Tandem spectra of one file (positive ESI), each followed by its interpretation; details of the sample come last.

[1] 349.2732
81.071 8 C6H9+
93.070 7 C7H9+
95.086 9 C7H11+
107.086 8 C8H11+
109.102 10 C8H13+
119.086 6 C9H11+
121.102 10 C9H13+
123.081 9 C8H11O+
133.101 13 C10H13+
135.117 8 C10H15+
145.101 5 C11H13+
147.117 11 C11H15+
149.096 7 C10H13O+
151.112 7 C10H15O+
161.133 6 C12H17+
163.112 14 C11H15O+
303.268 28 C21H35O+
331.263 100 C22H35O2+
Interpretation: Composition C22H37O3+; not identified further. Estimated probability 1.00. tR 10.9 min.
Ranked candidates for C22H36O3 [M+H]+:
  CC=Cc1oc(CCCCCCCCCCCCC(=O)O)c(C)c1C (in silico): 6%
  CCCC=Cc1oc(CCCCCCCCCCC(=O)O)c(C)c1C: 6%
  not listed: 88%

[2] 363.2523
81.070 6 C6H9+
93.070 4 C7H9+
95.086 7 C7H11+
107.086 5 C8H11+
109.065 5 C7H9O+
121.101 4 C9H13+
135.081 4 C9H11O+
137.096 4
149.096 11 C10H13O+
163.075 17 C10H11O2+
163.148 5 C12H19+
165.091 6 C10H13O2+
175.112 11 C12H15O+
245.175 5 C13H25O4+
289.216 100 C19H29O2+
317.247 4 C21H33O2+
345.242 23 C22H33O3+
363.251 5 C22H35O4+ (precursor)
Interpretation: Composition C22H35O4+; not identified further. Estimated probability 0.99. tR 10.7 min.

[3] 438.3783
81.071 6 C6H9+
85.102 38 C6H13+
89.060 100
95.086 5 C7H11+
97.102 5 C7H13+
109.102 8 C8H13+
119.086 5 C9H11+
121.101 5 C9H13+
131.086 4 C10H11+
133.086 70
137.096 5 C9H13O+
138.091 5
151.097 6 C6H15O4+
177.112 14
195.122 6 C8H19O5+
227.200 30 C14H27O2+
239.149 46 C10H23O6+
421.352 37 C23H49O6+
Interpretation: Likely formula C23H48O6 ([M+NH4]+, ion C23H52NO6+). Estimated probability 0.95. tR 10.8 min.
Ranked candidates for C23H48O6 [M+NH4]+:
  2-[2-[2-[2-(2-tridecoxyethoxy)ethoxy]ethoxy]ethoxy]ethanol, CCCCCCCCCCCCCOCCOCCOCCOCCOCCO: 30%
  not listed: 70%

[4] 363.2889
95.086 5 C7H11+
107.086 4
109.102 4
119.086 5 C9H11+
121.102 4 C9H13+
133.102 5 C10H13+
135.117 5 C10H15+
147.117 8 C11H15+
149.023 4
149.096 4 C10H13O+
151.112 4
161.133 5 C12H17+
163.112 11 C11H15O+
173.133 3
175.148 4 C13H19+
303.268 15 C21H35O+
331.263 100 C22H35O2+
363.291 3 C23H39O3+ (precursor)
Interpretation: Composition C23H39O3+; not identified further. Estimated probability 1.00. tR 11.3 min.

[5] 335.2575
81.071 4 C6H9+
93.070 3
95.086 3
107.086 5 C8H11+
109.102 3
119.086 4 C9H11+
121.101 5 C9H13+
133.101 5 C10H13+
135.117 9 C10H15+
147.117 9 C11H15+
149.096 7 C10H13O+
151.112 6 C10H15O+
161.132 4 C12H17+
163.112 15 C11H15O+
175.148 6 C13H19+
275.237 18 C19H31O+
303.232 100 C20H31O2+
335.259 5 C21H35O3+ (precursor)
Interpretation: Likely formula C21H34O3 ([M+H]+, ion C21H35O3+). Estimated probability 0.90. tR 10.9 min.

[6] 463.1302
91.058 15 C4H11S+
109.101 3
133.101 2
149.045 10
167.055 18
223.064 57
225.043 58
227.022 15
267.000 2
268.978 5
281.051 12 C16H11NO2S+•
283.030 12
285.010 13
297.082 5 C20H10FN2+
299.062 100 C16H13NO3S+•
303.020 3 C15H6F3N2S+
355.069 17 C19H10F3N2O2+
359.029 5 C17H9F2N2O3S+
Interpretation: C23H25F3N2O5S, [M+H-2H2O]+, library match (level 2). SMILES CC1CN(c2ccc(OC(F)(F)F)cc2)CC(C)N1S(=O)(=O)c1cccc2c1CC(C(=O)O)C2. tR 11.0 min.

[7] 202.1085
79.030 10 C4H3N2+
81.045 2
93.045 9 C5H5N2+
95.061 2
107.060 2
119.060 2
120.056 23 C6H6N3+
121.064 5
134.071 9 C7H8N3+
136.087 4 C7H10N3+
138.066 2
149.082 2
150.066 3
161.082 100 C8H9N4+
162.090 4
175.098 5 C9H11N4+
179.093 20
202.109 49 C10H12N5+ (precursor)
Interpretation: Composition C10H12N5+; not identified further. Estimated probability 0.99. tR 11.4 min.

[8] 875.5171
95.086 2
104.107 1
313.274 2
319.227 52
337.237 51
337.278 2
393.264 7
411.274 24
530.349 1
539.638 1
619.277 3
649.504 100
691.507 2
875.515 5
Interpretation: Unknown. tR 10.8 min.

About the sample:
Source given for the study: environmental samples
Instrument: Q Exactive
Method: IODA acquisition, positive mode
Material: seawater dissolved organic matter
Data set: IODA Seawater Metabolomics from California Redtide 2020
